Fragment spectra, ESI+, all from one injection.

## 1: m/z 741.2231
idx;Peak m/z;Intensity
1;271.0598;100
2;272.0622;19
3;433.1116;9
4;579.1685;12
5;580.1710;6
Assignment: Composition C33H41O19+; not identified further. Likely class: Flavonoids. Confidence 1.00. Observed at 4.1 min.
Peak formulas, by exact mass: 271.0598 = C15H11O5+ | 433.1116 = C21H21O10+ | 579.1685 = C27H31O14+
Ranked candidates: 15% Pelargonidin 3-robinobioside-5-glucoside, CC1OC(OCC2OC(Oc3cc4c(OC5OC(CO)C(O)C(O)C5O)cc(O)cc4[o+]c3-c3ccc(O)cc3)C(O)C(O)C2O)C(O)C(O)C1O as [M]+ | 6% CC1OC(OC2C(Oc3cc(O)c4c(=O)cc(-c5ccc(OC6OC(CO)C(O)C(O)C6O)cc5)oc4c3)OC(CO)C(O)C2O)C(O)C(O)C1O as [M+H]+ | 3% CC1OC(OCC2OC(Oc3cc4c(O)cc(OC5OC(CO)C(O)C(O)C5O)cc4[o+]c3-c3ccc(O)cc3)C(O)C(O)C2O)C(O)C(O)C1O as [M]+ | 76% something else

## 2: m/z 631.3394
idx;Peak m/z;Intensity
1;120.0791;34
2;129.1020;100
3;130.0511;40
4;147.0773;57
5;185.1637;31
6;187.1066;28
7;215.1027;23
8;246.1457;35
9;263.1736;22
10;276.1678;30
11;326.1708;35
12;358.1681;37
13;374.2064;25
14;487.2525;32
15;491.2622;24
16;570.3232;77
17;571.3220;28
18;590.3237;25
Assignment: No annotation. Observed at 5.0 min.

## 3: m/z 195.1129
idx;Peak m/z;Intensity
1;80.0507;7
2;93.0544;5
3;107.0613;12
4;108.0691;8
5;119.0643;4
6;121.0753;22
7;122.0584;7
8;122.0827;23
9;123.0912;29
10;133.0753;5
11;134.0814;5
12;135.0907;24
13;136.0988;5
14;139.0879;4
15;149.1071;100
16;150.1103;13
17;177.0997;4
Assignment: Ion C10H15N2O2+, likely [M+H]+ of C10H14N2O2; structure open. Likely class: Diazines. Confidence 0.93. Observed at 4.5 min.
Peak formulas, by exact mass: 80.0507 = C5H6N+ | 107.0613 = C6H7N2+ loss of C4H8O2 | 121.0753 = C7H9N2+ loss of C3H6O2 | 122.0827 = C7H10N2+• | 123.0912 = C7H11N2+ loss of C3H4O2 | 133.0753 = C8H9N2+ loss of C2H6O2 | 135.0907 = C8H11N2+ loss of C2H4O2 | 149.1071 = C9H13N2+ loss of CH2O2
Ranked candidates for C10H14N2O2 [M+H]+: 10% 4-(5,6-dimethylpyrazin-2-yl)butanoic acid, Cc1ncc(CCCC(=O)O)nc1C | 7% Cc1cnc(C)c(CCCC(=O)O)n1 (in silico) | 4% Cc1cnc(CCCC(=O)O)c(C)n1 (in silico) | 79% something else

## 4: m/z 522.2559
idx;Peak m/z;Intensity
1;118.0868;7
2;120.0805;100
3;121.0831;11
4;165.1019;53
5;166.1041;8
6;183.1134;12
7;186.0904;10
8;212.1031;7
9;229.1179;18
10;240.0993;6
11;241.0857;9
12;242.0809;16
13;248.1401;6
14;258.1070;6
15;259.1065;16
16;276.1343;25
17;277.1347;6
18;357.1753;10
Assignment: Ion C24H36N5O8+, likely [M+H]+ of C24H35N5O8; structure open. Confidence 1.00. Observed at 4.3 min.
Peak formulas, by exact mass: 118.0868 = C5H12NO2+ | 120.0805 = C8H10N+ | 165.1019 = C9H13N2O+ | 183.1134 = C9H15N2O2+ | 186.0904 = C12H12NO+ | 212.1031 = C9H14N3O3+ | 229.1179 = C10H17N2O4+ | 241.0857 = C15H13O3+ | 242.0809 = C14H12NO3+ | 248.1401 = C13H18N3O2+ | 258.1070 = C10H16N3O5+ | 276.1343 = C14H18N3O3+ | 357.1753 = C15H25N4O6+
Ranked candidates for C24H35N5O8 [M+H]+: 21% CC(C)C(NC(=O)C(CCC(=O)O)NC(=O)C(CCC(N)=O)NC(=O)C(N)Cc1ccccc1)C(=O)O (in silico) | 79% something else

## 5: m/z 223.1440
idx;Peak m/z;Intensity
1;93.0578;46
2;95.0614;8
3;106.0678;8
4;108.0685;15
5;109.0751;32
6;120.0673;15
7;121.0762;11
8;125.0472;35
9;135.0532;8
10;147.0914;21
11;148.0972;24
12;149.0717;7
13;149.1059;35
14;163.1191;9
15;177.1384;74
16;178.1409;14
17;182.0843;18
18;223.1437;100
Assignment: Composition C12H19N2O2+; not identified further. Likely class: Carboxylic acids and derivatives. Confidence 1.00. Observed at 4.5 min.
Peak formulas, by exact mass: 93.0578 = C6H7N+• | 108.0685 = C6H8N2+• | 109.0751 = C6H9N2+ | 120.0673 = C7H8N2+• | 121.0762 = C7H9N2+ | 125.0472 = C6H7NO2+• | 147.0914 = C9H11N2+ loss of C3H8O2 | 149.0717 = C8H9N2O+ loss of C4H10O | 177.1384 = C11H17N2+ loss of CH2O2 | 223.1437 = C12H19N2O2+ (precursor)

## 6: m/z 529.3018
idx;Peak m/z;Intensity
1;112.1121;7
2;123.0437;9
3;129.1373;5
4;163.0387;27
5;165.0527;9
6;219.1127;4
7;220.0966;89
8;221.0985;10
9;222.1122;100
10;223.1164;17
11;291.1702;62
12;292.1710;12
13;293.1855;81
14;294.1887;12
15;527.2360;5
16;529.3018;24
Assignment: Ion C28H41N4O6+, likely [M+H]+ of C28H40N4O6; structure open. Likely class: Phenols. Confidence 0.99. Observed at 4.1 min.
Peak formulas, by exact mass: 112.1121 = C7H14N+ | 123.0437 = C7H7O2+ | 163.0387 = C9H7O3+ | 219.1127 = C12H15N2O2+ | 220.0966 = C12H14NO3+ | 222.1122 = C12H16NO3+ | 291.1702 = C16H23N2O3+ | 293.1855 = C16H25N2O3+ | 529.3018 = C28H41N4O6+ (precursor)

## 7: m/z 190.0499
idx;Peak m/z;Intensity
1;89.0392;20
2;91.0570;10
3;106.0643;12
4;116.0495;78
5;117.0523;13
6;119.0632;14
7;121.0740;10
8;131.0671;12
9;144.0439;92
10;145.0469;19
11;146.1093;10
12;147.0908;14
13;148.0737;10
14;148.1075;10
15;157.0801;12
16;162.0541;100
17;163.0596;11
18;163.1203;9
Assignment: Ion C10H8NO3+, likely [M+H]+ of C10H7NO3; structure open. Confidence 0.91. Observed at 3.9 min.
Peak formulas, by exact mass: 89.0392 = C7H5+ | 106.0643 = C7H8N+ loss of C3O3 | 116.0495 = C8H6N+ loss of C2H2O3 | 144.0439 = C9H6NO+ loss of CH2O2 | 162.0541 = C9H8NO2+ loss of CO
Ranked candidates for C10H7NO3 [M+H]+: 16% Kynurenic acid, O=C(O)c1cc(=O)c2ccccc2[nH]1 | 5% 1-oxo-1,2-dihydroisoquinoline-3-carboxylic acid, O=C(O)c1cc2ccccc2c(O)n1 | 4% 8-hydroxy-2-quinolinecarboxylic acid, O=C(O)c1ccc2cccc(O)c2n1 | 75% something else

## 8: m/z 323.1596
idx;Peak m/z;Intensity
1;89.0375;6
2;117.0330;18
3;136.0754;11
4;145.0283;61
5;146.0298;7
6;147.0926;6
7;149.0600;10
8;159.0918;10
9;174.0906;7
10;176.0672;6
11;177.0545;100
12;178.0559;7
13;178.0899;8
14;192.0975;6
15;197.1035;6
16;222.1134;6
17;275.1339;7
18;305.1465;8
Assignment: Ion C16H23N2O5+, likely [M+H]+ of C16H22N2O5; structure open. Confidence 0.96. Observed at 4.2 min.
Peak formulas, by exact mass: 89.0375 = C7H5+ | 117.0330 = C8H5O+ | 136.0754 = C8H10NO+ | 145.0283 = C9H5O2+ | 147.0926 = C9H11N2+ | 149.0600 = C9H9O2+ | 159.0918 = C10H11N2+ | 174.0906 = C11H12NO+ | 177.0545 = C10H9O3+ | 222.1134 = C12H16NO3+

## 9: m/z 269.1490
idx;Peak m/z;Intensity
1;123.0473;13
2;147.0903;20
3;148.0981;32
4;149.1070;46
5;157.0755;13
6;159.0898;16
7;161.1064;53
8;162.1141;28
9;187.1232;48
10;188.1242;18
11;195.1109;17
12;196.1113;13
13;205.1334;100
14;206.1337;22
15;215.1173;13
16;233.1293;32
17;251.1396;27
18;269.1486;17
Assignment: Ion C13H21N2O4+, likely [M+H]+ of C13H20N2O4; structure open. Confidence 0.94. Observed at 4.3 min.
Peak formulas, by exact mass: 148.0981 = C6H14NO3+ | 149.1070 = C9H13N2+ | 157.0755 = C10H9N2+ | 161.1064 = C10H13N2+ | 162.1141 = C10H14N2+• | 187.1232 = C12H15N2+ loss of CH6O4 | 205.1334 = C12H17N2O+ loss of CH2O2 + H2O | 215.1173 = C13H15N2O+ loss of 3 H2O | 233.1293 = C13H17N2O2+ loss of 2 H2O | 251.1396 = C13H19N2O3+ loss of H2O | 269.1486 = C13H21N2O4+ (precursor)

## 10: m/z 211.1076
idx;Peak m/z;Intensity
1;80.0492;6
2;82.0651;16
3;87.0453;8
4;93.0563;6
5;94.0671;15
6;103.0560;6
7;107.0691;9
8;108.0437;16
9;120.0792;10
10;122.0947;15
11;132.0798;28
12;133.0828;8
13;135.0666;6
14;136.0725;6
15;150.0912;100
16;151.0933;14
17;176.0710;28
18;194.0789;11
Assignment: Ion C10H15N2O3+, likely [M+H]+ of C10H14N2O3; structure open. Confidence 0.95. Observed at 4.4 min.
Peak formulas, by exact mass: 80.0492 = C5H6N+ | 82.0651 = C5H8N+ | 107.0691 = C4H11O3+ | 108.0437 = C6H6NO+ | 132.0798 = C9H10N+ loss of CH5NO3 | 150.0912 = C9H12NO+ loss of CH3NO2 | 176.0710 = C10H10NO2+ loss of H2O + NH3

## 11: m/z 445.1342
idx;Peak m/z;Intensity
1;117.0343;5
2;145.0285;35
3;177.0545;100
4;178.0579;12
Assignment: Ion C19H25O12+, likely [M+H]+ of C19H24O12; structure open. Likely class: Organooxygen compounds. Confidence 0.99. Observed at 4.7 min.
Peak formulas, by exact mass: 117.0343 = C8H5O+ | 145.0285 = C9H5O2+ | 177.0545 = C10H9O3+

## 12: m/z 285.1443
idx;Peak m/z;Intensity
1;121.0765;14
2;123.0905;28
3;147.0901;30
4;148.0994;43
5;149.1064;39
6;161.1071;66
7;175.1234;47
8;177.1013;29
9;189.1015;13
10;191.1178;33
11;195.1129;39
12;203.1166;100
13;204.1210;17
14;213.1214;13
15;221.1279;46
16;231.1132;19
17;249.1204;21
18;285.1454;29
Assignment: Ion C13H21N2O5+, likely [M+H]+ of C13H20N2O5; structure open. Confidence 0.91. Observed at 4.0 min.
Peak formulas, by exact mass: 121.0765 = C7H9N2+ | 123.0905 = C7H11N2+ | 148.0994 = C9H12N2+• | 149.1064 = C9H13N2+ | 161.1071 = C10H13N2+ | 175.1234 = C11H15N2+ | 177.1013 = C10H13N2O+ | 189.1015 = C11H13N2O+ loss of C2H8O4 | 191.1178 = C11H15N2O+ loss of C2H6O4 | 195.1129 = C10H15N2O2+ loss of C3H6O3 | 203.1166 = C12H15N2O+ loss of CH6O4 | 221.1279 = C12H17N2O2+ loss of CH2O2 + H2O | 231.1132 = C13H15N2O2+ loss of 3 H2O | 285.1454 = C13H21N2O5+ (precursor)

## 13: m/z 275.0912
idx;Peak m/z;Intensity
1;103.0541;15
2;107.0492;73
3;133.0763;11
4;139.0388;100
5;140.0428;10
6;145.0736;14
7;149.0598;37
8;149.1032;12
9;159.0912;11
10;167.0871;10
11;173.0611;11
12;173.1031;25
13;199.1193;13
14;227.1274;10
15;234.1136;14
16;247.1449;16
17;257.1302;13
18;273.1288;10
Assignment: Composition C15H15O5+; not identified further. May be an in-source fragment. Confidence 1.00. Observed at 4.3 min.
Peak formulas, by exact mass: 103.0541 = C8H7+ | 107.0492 = C7H7O+ | 139.0388 = C7H7O3+ | 149.0598 = C9H9O2+ | 173.0611 = C11H9O2+

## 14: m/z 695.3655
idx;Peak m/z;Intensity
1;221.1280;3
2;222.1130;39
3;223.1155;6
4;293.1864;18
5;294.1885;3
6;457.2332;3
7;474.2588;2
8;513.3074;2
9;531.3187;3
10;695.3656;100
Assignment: Ion C37H51N4O9+, likely [M+H]+ of C37H50N4O9; structure open. Likely class: Phenols. Confidence 0.99. Observed at 4.9 min.
Peak formulas, by exact mass: 221.1280 = C12H17N2O2+ | 222.1130 = C12H16NO3+ | 293.1864 = C16H25N2O3+ | 457.2332 = C25H33N2O6+ | 474.2588 = C25H36N3O6+ | 695.3656 = C37H51N4O9+ (precursor)
Ranked candidates for C37H50N4O9 [M+H]+: 19% NCCCN(CCCCN(CCCNC(=O)CCc1ccc(O)c(O)c1)C(=O)CCc1ccc(O)c(O)c1)C(=O)CCc1ccc(O)c(O)c1 | 19% O=C(CCc1ccc(O)c(O)c1)NCCCNCCCCN(CCCNC(=O)CCc1ccc(O)c(O)c1)C(=O)CCc1ccc(O)c(O)c1 (in silico) | 62% something else

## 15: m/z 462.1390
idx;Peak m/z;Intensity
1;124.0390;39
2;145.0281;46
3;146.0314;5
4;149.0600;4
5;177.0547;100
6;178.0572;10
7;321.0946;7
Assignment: Ion C22H24NO10+, likely [M+H]+ of C22H23NO10; structure open. Likely class: Cinnamic acids and derivatives. Confidence 0.93. Observed at 4.6 min.
Peak formulas, by exact mass: 124.0390 = C6H6NO2+ | 145.0281 = C9H5O2+ | 149.0600 = C9H9O2+ | 177.0547 = C10H9O3+ | 321.0946 = C16H17O7+
Ranked candidates for C22H23NO10 [M+H]+: 10% COc1cc(C=CC(=O)OCC2OC(OC(=O)c3cccnc3)C(O)C(O)C2O)ccc1O (in silico) | 6% COc1cc(C=CC(=O)OCC2OC([n+]3cccc(C(=O)[O-])c3)C(O)C(O)C2O)ccc1O (in silico) | 84% something else

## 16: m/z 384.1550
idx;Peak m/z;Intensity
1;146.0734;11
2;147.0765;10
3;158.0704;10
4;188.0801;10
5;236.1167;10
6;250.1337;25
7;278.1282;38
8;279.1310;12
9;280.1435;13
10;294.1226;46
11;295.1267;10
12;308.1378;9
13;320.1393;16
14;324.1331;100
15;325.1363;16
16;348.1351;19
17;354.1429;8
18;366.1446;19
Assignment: Ion formula probably C20H22N3O5+. Confidence 0.59. Observed at 4.7 min.
Peak formulas, by exact mass: 146.0734 = C10H10O+• | 147.0765 = C5H11N2O3+ | 158.0704 = C9H8N3+ | 236.1167 = C15H14N3+ | 250.1337 = C16H16N3+ | 278.1282 = C17H16N3O+ | 280.1435 = C17H18N3O+ | 294.1226 = C17H16N3O2+ loss of C3H6O3 | 308.1378 = C18H18N3O2+ loss of C2H4O3 | 320.1393 = C19H18N3O2+ loss of CH2O2 + H2O | 324.1331 = C18H18N3O3+ loss of C2H4O2 | 348.1351 = C20H18N3O3+ loss of 2 H2O | 354.1429 = C19H20N3O4+ loss of CH2O | 366.1446 = C20H20N3O4+ loss of H2O

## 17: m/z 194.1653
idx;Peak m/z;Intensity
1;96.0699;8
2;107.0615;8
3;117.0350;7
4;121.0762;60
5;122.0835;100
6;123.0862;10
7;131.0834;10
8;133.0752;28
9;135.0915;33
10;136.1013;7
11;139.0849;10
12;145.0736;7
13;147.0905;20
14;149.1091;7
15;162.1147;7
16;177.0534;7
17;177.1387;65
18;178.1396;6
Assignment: Ion C11H20N3+, likely [M+H]+ of C11H19N3; structure open. Confidence 0.95. Observed at 3.9 min.
Peak formulas, by exact mass: 107.0615 = C6H7N2+ loss of C5H13N | 121.0762 = C7H9N2+ loss of C4H11N | 122.0835 = C7H10N2+• | 135.0915 = C8H11N2+ loss of C3H9N | 177.1387 = C11H17N2+ loss of NH3

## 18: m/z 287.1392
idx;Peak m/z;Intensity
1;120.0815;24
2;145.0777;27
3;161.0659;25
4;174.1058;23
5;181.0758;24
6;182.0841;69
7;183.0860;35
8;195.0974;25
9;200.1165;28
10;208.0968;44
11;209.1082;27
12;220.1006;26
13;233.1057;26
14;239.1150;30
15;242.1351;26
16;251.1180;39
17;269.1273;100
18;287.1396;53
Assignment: Ion C16H19N2O3+, likely [M+H]+ of C16H18N2O3; structure open. Confidence 0.94. Observed at 4.5 min.
Peak formulas, by exact mass: 120.0815 = C8H10N+ | 181.0758 = C12H9N2+ | 182.0841 = C12H10N2+• | 208.0968 = C11H14NO3+ loss of C5H5N | 209.1082 = C14H13N2+ loss of C2H6O3 | 220.1006 = C15H12N2+• | 233.1057 = C16H13N2+ loss of 3 H2O | 251.1180 = C16H15N2O+ loss of 2 H2O | 269.1273 = C16H17N2O2+ loss of H2O | 287.1396 = C16H19N2O3+ (precursor)
Ranked candidates for C16H18N2O3 [M+H]+: 10% Pilosine, Cn1cncc1CC1COC(=O)C1C(O)c1ccccc1 | 4% Epiisopiloturine, Cn1cnc(CC2COC(=O)C2C(O)c2ccccc2)c1 | 3% O=C(O)c1nn(-c2cccc3c2CCCC3)cc1CCO | 83% something else

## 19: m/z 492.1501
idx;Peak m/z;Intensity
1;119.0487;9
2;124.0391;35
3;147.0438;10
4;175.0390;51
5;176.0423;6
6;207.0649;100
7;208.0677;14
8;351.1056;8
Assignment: Ion C23H26NO11+, likely [M+H]+ of C23H25NO11; structure open. Likely class: Cinnamic acids and derivatives. Confidence 0.94. Observed at 4.6 min.
Peak formulas, by exact mass: 119.0487 = C8H7O+ | 124.0391 = C6H6NO2+ | 147.0438 = C9H7O2+ | 175.0390 = C10H7O3+ | 207.0649 = C11H11O4+ | 351.1056 = C17H19O8+
Ranked candidates for C23H25NO11 [M+H]+: 21% COc1cc(C=CC(=O)OCC2OC(OC(=O)c3cccnc3)C(O)C(O)C2O)cc(OC)c1O (in silico) | 79% something else

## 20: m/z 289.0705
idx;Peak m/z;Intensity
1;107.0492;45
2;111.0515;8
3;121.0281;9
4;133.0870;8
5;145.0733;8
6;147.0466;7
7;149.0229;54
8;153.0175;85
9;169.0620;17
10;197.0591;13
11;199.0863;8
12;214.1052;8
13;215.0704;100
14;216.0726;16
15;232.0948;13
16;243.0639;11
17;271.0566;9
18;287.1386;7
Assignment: Ion C15H13O6+, likely [M+H]+ of C15H12O6; structure open. Confidence 0.96. Observed at 4.6 min.
Peak formulas, by exact mass: 107.0492 = C7H7O+ | 121.0281 = C7H5O2+ | 149.0229 = C8H5O3+ | 153.0175 = C7H5O4+ | 197.0591 = C13H9O2+ loss of C2H4O4 | 215.0704 = C13H11O3+ loss of C2H2O3 | 243.0639 = C14H11O4+ loss of CH2O2
Ranked candidates for C15H12O6 [M+H]+: 22% Dihydrokaempferol, O=C1c2c(O)cc(O)cc2OC(c2ccc(O)cc2)C1O | 4% 2-hydroxy-2,3-dihydrogenistein, O=C1c2c(O)cc(O)cc2OC(O)C1c1ccc(O)cc1 | 74% something else

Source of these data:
Source: Solanum tuberosum
Acquired on: maXis Impact
Study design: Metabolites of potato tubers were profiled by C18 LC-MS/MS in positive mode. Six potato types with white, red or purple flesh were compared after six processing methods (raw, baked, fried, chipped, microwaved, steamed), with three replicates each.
Strain: Atlantic
Treatment: Fries
Flesh color: White
Material: potato tuber
Method: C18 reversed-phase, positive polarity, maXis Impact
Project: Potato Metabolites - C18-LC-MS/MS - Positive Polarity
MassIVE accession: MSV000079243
